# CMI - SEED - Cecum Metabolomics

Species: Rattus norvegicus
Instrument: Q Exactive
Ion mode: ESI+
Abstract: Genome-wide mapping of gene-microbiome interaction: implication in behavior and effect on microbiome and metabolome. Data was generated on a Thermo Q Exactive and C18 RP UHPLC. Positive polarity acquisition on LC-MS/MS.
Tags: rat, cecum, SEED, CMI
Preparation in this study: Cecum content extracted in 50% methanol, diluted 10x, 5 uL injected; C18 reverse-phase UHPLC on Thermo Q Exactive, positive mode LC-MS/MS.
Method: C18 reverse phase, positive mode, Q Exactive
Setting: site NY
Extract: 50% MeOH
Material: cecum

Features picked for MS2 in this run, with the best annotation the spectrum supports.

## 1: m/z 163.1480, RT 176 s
69.0703 <13> <C5H9+ loss of C7H10> | 79.0545 <11> <C6H7+ loss of C6H12> | 80.9452 <23> | 81.0699 <14> <C6H9+ loss of C6H10> | 93.0699 <32> <C7H9+ loss of C5H10> | 100.0243 <11> | 107.0855 <100> <C8H11+ loss of C4H8> | 116.9661 <28> | 121.1012 <37> <C9H13+ loss of C3H6> | 135.1166 <13> <C10H15+ loss of C2H4> | 136.0755 <14> | 139.9819 <62> | 140.0294 <14> | 163.1477 <72> <C12H19+ (precursor)>
-> Ion formula C12H19+; adduct and structure open.

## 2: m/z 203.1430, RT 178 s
105.0696 <1> | 119.0854 <51> <C9H11+ loss of C5H8O> | 120.0887 <3> | 133.0646 <3> | 133.1010 <2> | 143.0853 <2> | 144.0931 <2> | 145.1011 <2> | 157.1009 <4> <C12H13+ loss of C2H6O> | 159.1167 <100> <C12H15+ loss of C2H4O> | 160.1200 <8> | 175.1481 <2> | 185.1324 <7> <C14H17+ loss of H2O> | 203.1427 <34> <C14H19O+ (precursor)>
-> Ion formula C14H19O+; adduct and structure open.

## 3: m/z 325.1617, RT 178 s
70.0657 <3> | 85.9942 <3> | 88.0517 <3> | 172.9593 <3> | 218.9832 <3> | 227.0183 <3> | 247.2744 <3> | 263.1610 <100> <C14H24NaO3+ loss of CH2O3> | 264.1648 <6> | 307.1497 <32> | 307.2019 <3> | 325.1608 <23> <C15H26NaO6+ (precursor)>
-> Ion C15H26NaO6+, likely [M+Na]+ of C15H26O6; structure open.

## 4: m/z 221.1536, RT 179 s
93.0700 <7> <C7H9+> | 95.0851 <7> <C7H11+> | 105.0698 <24> <C8H9+> | 107.0852 <12> <C8H11+> | 119.0854 <26> <C9H11+> | 121.1012 <27> <C9H13+> | 133.1006 <14> <C10H13+ loss of C4H8O2> | 140.9425 <6> | 161.1325 <100> <C12H17+ loss of C2H4O2> | 175.1480 <14> <C13H19+ loss of CH2O2> | 185.1325 <10> <C14H17+ loss of 2 H2O> | 197.0113 <6> | 203.1430 <9> <C14H19O+ loss of H2O> | 221.1538 <30> <C14H21O2+ (precursor)>
-> Ion formula C14H21O2+; adduct and structure open.

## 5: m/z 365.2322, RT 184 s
81.0701 <23> <C6H9+> | 93.0701 <9> <C7H9+> | 121.1011 <10> <C9H13+> | 133.1009 <8> <C10H13+> | 157.1013 <11> <C12H13+> | 159.1167 <8> <C12H15+> | 239.1787 <9> <C18H23+> | 251.1792 <19> <C19H23+> | 265.1949 <9> <C20H25+> | 311.1993 <100> <C21H27O2+ loss of 3 H2O> | 312.2023 <11> | 329.2099 <32> <C21H29O3+ loss of 2 H2O> | 347.2214 <28> <C21H31O4+ loss of H2O> | 365.2323 <42> <C21H33O5+ (precursor)>
-> Ion C21H33O5+, likely [M+H]+ of C21H32O5; structure open.
Structure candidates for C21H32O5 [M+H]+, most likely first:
- 3a,11b,21-Trihydroxy-20-oxo-5b-pregnan-18-al, CC12CCC(O)CC1CCC1C2C(O)CC2(C=O)C(C(=O)CO)CCC12 0.27
- Tetrahydrocortisone, CC12CCC(O)CC1CCC1C2C(=O)CC2(C)C1CCC2(O)C(=O)CO 0.16
- Tetrahydroaldosterone, CC12CCC(O)CC1CCC1C2C2CC3(C(O)O2)C(C(=O)CO)CCC13 0.05
- something else 0.52

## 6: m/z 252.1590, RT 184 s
66.0788 <4> | 183.2085 <4> | 191.0322 <5> | 206.1537 <65> <C13H20NO+ loss of CH2O2> | 234.1483 <49> <C14H20NO2+ loss of H2O> | 252.1588 <100> <C14H22NO3+ (precursor)>
-> Ion C14H22NO3+, likely [M+H]+ of C14H21NO3; structure open.
Structure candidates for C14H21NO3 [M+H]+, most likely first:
- CCN1C(=O)C2C3CC4C(OC1(C(C)C)C42)C3O 0.05
- 8-(5-hydroxy-6-methyl-2-pyridinyl)octanoic acid, Cc1nc(CCCCCCCC(=O)O)ccc1O 0.04
- CC=C1C(=O)C(=C(O)C(C)CCCC)C(=O)N1C (in silico) 0.03
- something else 0.88

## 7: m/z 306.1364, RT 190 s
87.0263 <22> <C4H7S+> | 95.0853 <29> <C7H11+> | 100.0213 <12> <C4H6NS+> | 146.0269 <52> <C5H8NO2S+> | 153.0732 <8> <C9H13S+> | 158.0273 <7> <C6H8NO2S+> | 172.0425 <23> <C7H10NO2S+> | 196.1152 <8> <C11H18NS+> | 201.0940 <100> <C10H17O2S+> | 228.1050 <55> <C11H18NO2S+ loss of C2H6O3> | 242.1207 <34> <C12H20NO2S+ loss of CH2O2 + H2O> | 260.1315 <15> <C12H22NO3S+ loss of CH2O2> | 288.1258 <82> <C13H22NO4S+ loss of H2O> | 306.1361 <96> <C13H24NO5S+ (precursor)>
-> Ion C13H24NO5S+, likely [M+H]+ of C13H23NO5S; structure open.

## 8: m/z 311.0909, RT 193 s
107.0488 <8> <C7H7O+> | 145.0650 <5> <C10H9O+> | 210.0673 <2> | 211.0757 <9> <C14H11O2+> | 219.0802 <5> <C16H11O+ loss of C2H4O4> | 221.0965 <2> | 231.0804 <3> | 237.0908 <7> <C16H13O2+ loss of C2H2O3> | 247.0749 <100> <C17H11O2+ loss of CH2O2 + H2O> | 248.0778 <11> | 249.0910 <5> <C17H13O2+ loss of CH2O3> | 265.0854 <15> <C17H13O3+ loss of CH2O2> | 293.0798 <5> <C18H13O4+ loss of H2O> | 311.0905 <86> <C18H15O5+ (precursor)>
-> Ion C18H15O5+, likely [M+H]+ of C18H14O5; structure open.
